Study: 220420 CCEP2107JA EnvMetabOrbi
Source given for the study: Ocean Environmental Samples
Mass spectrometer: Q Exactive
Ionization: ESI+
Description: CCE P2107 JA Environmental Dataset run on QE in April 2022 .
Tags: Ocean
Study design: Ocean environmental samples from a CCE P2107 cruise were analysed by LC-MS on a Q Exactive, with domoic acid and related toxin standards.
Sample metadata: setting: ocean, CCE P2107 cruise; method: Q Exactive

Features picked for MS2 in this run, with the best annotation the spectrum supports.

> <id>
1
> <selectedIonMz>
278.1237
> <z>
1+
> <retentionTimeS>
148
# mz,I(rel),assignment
158.0815,999,C7H12NO3+
204.0868,81,C8H14NO5+
243.1230,80,
225.1125,55,
98.0602,37,
81.0338,34,
260.1278,33,
207.1016,32,
148.0970,27,
260.0936,22,
165.0914,21,
87.0442,20,
Result: C11H20NO7+; most likely C11H19NO7 as [M+H]+. No structure assigned. Likely class: Carboxylic acids and derivatives.

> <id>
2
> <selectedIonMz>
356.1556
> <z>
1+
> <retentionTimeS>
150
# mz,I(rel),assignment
117.0548,999,C5H9O3+
187.0604,625,C8H11O5+
205.0709,519,C8H13O6+
127.0391,494,C6H7O3+
135.0653,334,C5H11O4+
85.0286,222,C4H5O2+
109.0285,187,C6H5O2+
145.0497,178,C6H9O4+
133.0497,168,C5H9O4+
81.0338,116,C5H5O+
339.1126,114,
99.0442,107,C5H7O2+
321.0948,103,
97.0285,100,C5H5O2+
338.1248,83,
111.0441,50,C6H7O2+
320.1143,48,
339.1490,46,
275.0927,44,
115.0390,43,C5H7O3+
303.1231,43,
321.1346,43,
303.0881,42,
143.0704,39,
293.1065,39,
101.0600,35,
338.0859,29,
292.1197,28,
257.0811,25,
292.0833,24,
275.1285,24,
247.0963,24,
310.1295,23,
257.1186,22,
103.0390,22,
320.0776,22,
Result: C13H26NO10+; most likely C13H22O10 as [M+NH4]+. No structure assigned. Likely class: Glycerolipids.

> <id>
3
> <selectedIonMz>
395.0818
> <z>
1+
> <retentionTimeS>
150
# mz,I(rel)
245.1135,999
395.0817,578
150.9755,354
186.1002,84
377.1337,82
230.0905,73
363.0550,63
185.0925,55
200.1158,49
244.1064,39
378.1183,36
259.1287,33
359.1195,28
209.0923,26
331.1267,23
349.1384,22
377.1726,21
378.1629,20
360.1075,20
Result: Unassigned.

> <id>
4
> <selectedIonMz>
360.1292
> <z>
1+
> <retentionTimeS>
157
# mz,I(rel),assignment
87.0442,999,C4H7O2+
325.0919,894,C15H17O8+
325.1286,765,
307.1179,725,
279.0865,676,C14H15O6+
307.0814,630,C15H15O7+
261.1122,517,
297.0972,479,C14H17O7+
343.1024,443,C15H19O9+
261.0762,415,C14H13O5+
279.1226,413,
289.1074,397,
233.0810,394,C13H13O4+
102.0915,289,
343.1390,278,
233.1172,275,C14H17O3+
251.0912,266,C13H15O5+
215.1068,254,C14H15O2+
205.0861,253,C12H13O3+
131.0705,251,C6H11O3+
243.1016,220,
217.0861,219,C13H13O3+
189.0908,211,C12H13O2+
173.0962,210,C12H13O+
247.0968,208,C14H15O4+
219.1017,205,C13H15O3+
235.0963,191,C13H15O4+
163.0755,187,C10H11O2+
177.0911,178,C11H13O2+
191.0700,174,C11H11O3+
297.1336,166,
161.0963,165,C11H13O+
215.0709,153,C13H11O3+
289.0711,153,C15H13O6+
201.0914,152,C13H13O2+
86.0967,151,
Result: The ion is C15H22NO9+.

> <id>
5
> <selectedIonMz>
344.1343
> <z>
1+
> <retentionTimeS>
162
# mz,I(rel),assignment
89.0599,999,C4H9O2+
133.0860,721,
327.2013,362,
309.0992,329,
327.1104,219,
263.0927,174,
309.1353,160,
291.0880,159,
291.1242,156,
177.1125,150,C8H17O4+
281.1042,134,
87.0442,117,C4H7O2+
245.1177,105,
217.0865,104,C13H13O3+
245.0811,99,C14H13O4+
326.1245,91,C15H20NO7+
263.1286,84,
327.1458,76,
219.1016,71,C13H15O3+
235.0969,71,C13H15O4+
273.1133,67,
189.0909,60,C12H13O2+
173.0961,57,C12H13O+
175.0757,56,C11H11O2+
308.1151,53,
159.0808,52,C11H11O+
203.1072,49,C13H15O2+
273.0802,47,
203.0703,46,C12H11O3+
221.0807,45,C12H13O4+
148.1121,45,
201.0909,42,C13H13O2+
227.1071,41,
163.0753,40,C10H11O2+
283.1765,40,
177.0910,40,
Result: C15H22NO8+; most likely C15H18O8 as [M+NH4]+. No structure assigned.

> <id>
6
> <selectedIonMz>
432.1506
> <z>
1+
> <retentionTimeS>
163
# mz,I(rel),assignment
379.1021,999,C18H19O9+
397.1096,940,
351.1075,772,C17H19O8+
333.0970,639,C17H17O7+
379.1405,466,
361.0913,457,C18H17O8+
305.1024,409,C16H17O6+
361.1291,399,
287.0918,352,C16H15O5+
333.1335,346,
315.1227,317,
369.1159,311,
397.1524,279,
259.0967,269,C15H15O4+
323.1129,261,C16H19O7+
315.0865,254,C17H15O6+
415.1174,249,
291.0864,221,C15H15O6+
337.0915,209,C16H17O8+
287.1277,209,C17H19O4+
261.1119,202,C15H17O4+
243.1022,202,C15H15O3+
289.1078,202,C16H17O5+
343.1186,198,
271.0965,195,C16H15O4+
351.1445,195,
245.0814,189,
273.1118,183,C16H17O4+
247.0964,182,C14H15O4+
201.0915,178,C13H13O2+
277.1069,174,C15H17O5+
245.1180,167,C15H17O3+
217.0849,163,
319.0813,162,C16H15O7+
215.1068,162,C14H15O2+
307.1183,161,C16H19O6+
Result: C18H26NO11+; most likely C18H22O11 as [M+NH4]+. No structure assigned.

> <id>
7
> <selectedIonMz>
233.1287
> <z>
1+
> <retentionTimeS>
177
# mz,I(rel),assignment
233.1287,999,C13H17N2O2+ (precursor)
218.1053,658,C12H14N2O2+•
215.0826,72,
201.1023,69,C12H13N2O+
215.1188,52,C13H15N2O+
127.0758,19,
173.1087,16,
145.1011,16,
109.0651,15,
188.0038,15,
95.0491,14,
188.1072,14,
119.0855,14,
198.0841,13,
Result: C13H17N2O2+; most likely C13H16N2O2 as [M+H]+. No structure assigned.

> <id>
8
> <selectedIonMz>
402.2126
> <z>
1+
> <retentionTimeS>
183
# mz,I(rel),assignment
202.1075,999,C9H16NO4+
402.2139,454,C19H32NO8+ (precursor)
123.1169,253,C9H15+
145.0497,236,C6H9O4+
367.1025,83,
367.1402,76,
81.0701,75,C6H9+
349.1292,71,
321.0973,60,
349.0919,58,
303.1232,53,C17H19O5+
84.0810,49,C5H10N+
331.1183,46,
228.1233,44,C11H18NO4+
162.0763,43,C6H12NO4+
303.0867,43,
321.1337,42,C17H21O6+
339.1084,42,
102.0915,40,C5H12NO+
385.1065,31,
285.1124,30,
275.0919,30,
99.0442,26,
257.1176,24,
275.1279,23,
247.0966,23,
261.1121,22,
293.1026,21,
331.0812,21,
231.1021,20,
215.1072,20,
Result: C19H32NO8+; most likely C19H31NO8 as [M+H]+. No structure assigned. Likely class: Carboxylic acids and derivatives.
Candidates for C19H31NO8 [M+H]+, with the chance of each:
- 0.22 CC1(C)CC(OC(=O)CCC(=O)O)CC(C)(C)N1CCOC(=O)CCC(=O)O (in silico)
- 0.78 not listed

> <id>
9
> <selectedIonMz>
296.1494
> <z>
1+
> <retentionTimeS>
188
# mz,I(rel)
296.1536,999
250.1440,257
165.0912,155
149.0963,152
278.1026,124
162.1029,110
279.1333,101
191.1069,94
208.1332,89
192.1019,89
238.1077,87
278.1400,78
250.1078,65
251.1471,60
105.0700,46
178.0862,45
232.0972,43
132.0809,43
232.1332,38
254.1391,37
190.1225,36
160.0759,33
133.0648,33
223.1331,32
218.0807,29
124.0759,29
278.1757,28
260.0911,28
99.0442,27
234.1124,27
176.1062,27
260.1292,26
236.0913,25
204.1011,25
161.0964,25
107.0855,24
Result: Unassigned.

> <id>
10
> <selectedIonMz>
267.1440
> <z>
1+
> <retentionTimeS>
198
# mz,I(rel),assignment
117.0548,999,C5H9O3+
89.0599,269,C4H9O2+
133.0860,231,
249.1243,193,
250.1077,190,
252.1472,168,
222.1126,118,
204.1022,94,
249.1607,94,
161.0964,84,
237.1240,80,
179.1190,76,
221.1323,75,
205.1701,69,
180.1022,60,
232.0970,59,
203.1040,57,
138.0916,57,
231.1515,54,
124.0760,54,
147.0806,52,C10H11O+
235.1084,50,
95.0493,49,C6H7O+
176.1068,49,
115.0756,49,C6H11O2+
87.0443,47,C4H7O2+
189.0893,46,
105.0701,46,C8H9+
208.0968,46,
175.0746,44,
99.0805,42,C6H11O+
249.0887,41,
133.1009,40,
119.0856,40,
221.0814,39,
75.0444,39,
Result: C11H23O7+; most likely C11H22O7 as [M+H]+. No structure assigned. Likely class: Carboxylic acids and derivatives.

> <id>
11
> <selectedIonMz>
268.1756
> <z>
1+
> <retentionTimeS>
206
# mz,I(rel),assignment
87.0442,999,C4H7O2+
219.1229,220,C10H19O5+
131.0704,181,C6H11O3+
236.1493,58,C10H22NO5+
237.1336,46,C10H21O6+
86.0602,26,
250.1077,24,
Result: The ion is C11H26NO6+.

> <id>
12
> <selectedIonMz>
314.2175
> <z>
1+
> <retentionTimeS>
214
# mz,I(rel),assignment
103.0755,999,C5H11O2+
89.0598,644,C4H9O2+
297.1910,471,C13H29O7+
133.0860,458,
147.1017,285,C7H15O3+
148.0606,153,
279.1232,138,
93.0700,133,C7H9+
103.0391,117,C4H7O3+
297.1345,107,
177.1123,104,
121.1013,83,
261.1125,79,
296.1134,78,
130.0501,70,
233.1183,61,
279.0868,58,
297.0974,56,
87.0442,51,C4H7O2+
84.0446,47,
251.0906,45,
250.1075,44,
233.0820,42,
215.1066,36,
236.0919,35,
102.0551,33,
268.1185,33,
251.1282,33,
191.1068,31,
296.1506,31,
253.1658,30,
219.1012,28,
261.0764,27,
205.0865,27,
278.1039,26,
209.1384,25,
Result: C13H32NO7+; most likely C13H28O7 as [M+NH4]+. No structure assigned.
Candidates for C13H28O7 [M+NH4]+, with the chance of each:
- 0.46 hexaethylene glycol monomethyl ether, COCCOCCOCCOCCOCCOCCO
- 0.54 not listed

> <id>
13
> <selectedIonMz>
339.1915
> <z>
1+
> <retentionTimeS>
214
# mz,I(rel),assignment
105.0700,999,C8H9+
204.1385,921,C13H18NO+
339.1928,718,C17H27N2O5+ (precursor)
187.1119,704,C13H15O+
145.1013,529,C11H13+
159.1170,425,C12H15+
118.0499,223,C4H8NO3+
321.1423,173,
322.1300,150,
157.1013,130,C12H13+
322.1657,117,C17H24NO5+
159.0808,109,C11H11O+
169.1013,104,C13H13+
143.0856,102,C11H11+
95.0492,88,C6H7O+
304.1193,74,
307.1293,74,
131.0857,71,C10H11+
119.0857,67,C9H11+
303.1261,66,
257.1179,64,C16H17O3+
275.1307,64,
276.1239,60,C15H18NO4+
215.1066,57,C14H15O2+
173.0961,52,C12H13O+
99.0679,51,
201.0904,48,
321.1051,46,
117.0698,45,C9H9+
229.1221,45,C15H17O2+
294.1335,44,C15H20NO5+
161.0963,44,C11H13O+
293.1469,43,
275.0916,43,
177.0905,41,C11H13O2+
261.1205,41,
Result: Ion formula probably C17H27N2O5+. Another ion of the same compound would help confirm this.

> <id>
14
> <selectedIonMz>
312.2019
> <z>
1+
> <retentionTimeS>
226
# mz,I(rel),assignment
87.0442,999,C4H7O2+
175.0967,245,
312.2018,116,C13H30NO7+ (precursor)
131.0704,70,C6H11O3+
263.1493,56,C12H23O6+
89.0598,53,C4H9O2+
280.1757,45,C12H26NO6+
157.0862,30,
295.1202,24,
294.1343,21,
Result: C13H30NO7+; most likely C13H26O7 as [M+NH4]+. No structure assigned. Likely class: Organooxygen compounds.
Candidates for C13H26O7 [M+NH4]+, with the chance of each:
- 0.18 COCCOCCOCCOCCOCCOC(C)=O
- 0.07 2-methoxy-1,4,7,10,13,16-hexaoxacyclooctadecane, COC1COCCOCCOCCOCCOCCO1
- 0.03 COCCOCCOCCOCCOCCOCC=O
- 0.72 not listed

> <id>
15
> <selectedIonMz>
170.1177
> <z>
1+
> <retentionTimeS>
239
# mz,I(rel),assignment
97.1013,999,C7H13+
125.0962,908,C8H13O+
107.0856,878,C8H11+
170.1177,808,C9H16NO2+ (precursor)
83.0857,540,C6H11+
124.1122,459,C8H14N+
135.0805,413,C9H11O+
79.0545,380,C6H7+
152.0166,359,
142.1228,317,C8H16NO+
152.1071,230,C9H14NO+
153.0912,196,C9H13O2+
93.0700,181,C7H9+
81.0701,134,C6H9+
100.1122,120,C6H14N+
86.0602,110,C4H8NO+
109.1013,104,C8H13+
100.0758,59,C5H10NO+
111.0806,56,C7H11O+
117.0699,45,C9H9+
83.0494,37,
91.0543,33,
84.0809,33,
82.0654,29,
Result: The ion is C9H16NO2+.

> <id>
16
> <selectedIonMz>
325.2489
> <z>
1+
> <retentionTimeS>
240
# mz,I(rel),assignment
131.1180,999,C6H15N2O+
114.0915,934,C6H12NO+
325.2495,779,C18H33N2O3+ (precursor)
257.1862,229,C13H25N2O3+
199.1806,166,C11H23N2O+
127.0755,153,C7H11O2+
85.0650,112,C5H9O+
81.0701,92,C6H9+
109.0649,87,C7H9O+
307.1235,76,
261.1133,58,
289.1092,54,
308.1511,51,
138.0915,49,C8H12NO+
308.1146,46,
215.1067,45,
219.1006,40,
173.0963,38,
279.1269,38,
233.1163,38,
243.1016,37,
201.0911,36,
145.1014,35,
187.1121,33,
289.1448,33,
124.0759,33,
290.1045,32,
159.0805,31,
262.1077,31,
143.1180,30,
177.0908,30,
161.0961,29,
290.1410,29,
191.1065,29,
293.1136,29,
217.1222,29,
Result: The ion is C18H33N2O3+.

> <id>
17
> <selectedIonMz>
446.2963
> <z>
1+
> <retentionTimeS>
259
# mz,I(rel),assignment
103.0755,999,C5H11O2+
89.0599,836,C4H9O2+
133.0861,594,
147.1017,352,C7H15O3+
429.2695,158,C19H41O10+
177.1124,140,C8H17O4+
393.1543,79,
87.0442,63,C4H7O2+
347.1490,58,
375.1437,56,
365.1220,55,
411.1653,55,
411.1167,51,
393.1160,51,
365.1602,43,
329.1383,41,
347.1118,40,
383.1309,39,
301.1434,31,
221.1384,30,
319.1172,29,
305.1022,29,
287.1275,27,
351.1068,27,
301.1069,27,
305.1383,27,
333.1336,26,
337.1281,26,
273.1123,26,
351.1439,26,
333.0964,26,
117.0911,25,
243.1022,25,
315.1222,24,
205.0864,24,
95.0492,24,
Result: C19H44NO10+; most likely C19H40O10 as [M+NH4]+. No structure assigned. Likely class: Organooxygen compounds.
Candidates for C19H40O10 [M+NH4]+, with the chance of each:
- 0.25 nonaethylene glycol monomethyl ether, COCCOCCOCCOCCOCCOCCOCCOCCOCCO
- 0.75 not listed

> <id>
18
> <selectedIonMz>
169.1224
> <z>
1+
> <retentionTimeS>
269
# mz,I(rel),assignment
111.0804,999,C7H11O+
127.1117,989,C8H15O+
109.1012,628,C8H13+
169.1223,224,C10H17O2+ (precursor)
107.0856,44,C8H11+
123.1168,37,
151.1117,36,
109.0649,34,
81.0700,29,
83.0857,28,
93.0699,22,
Result: The ion is C10H17O2+.
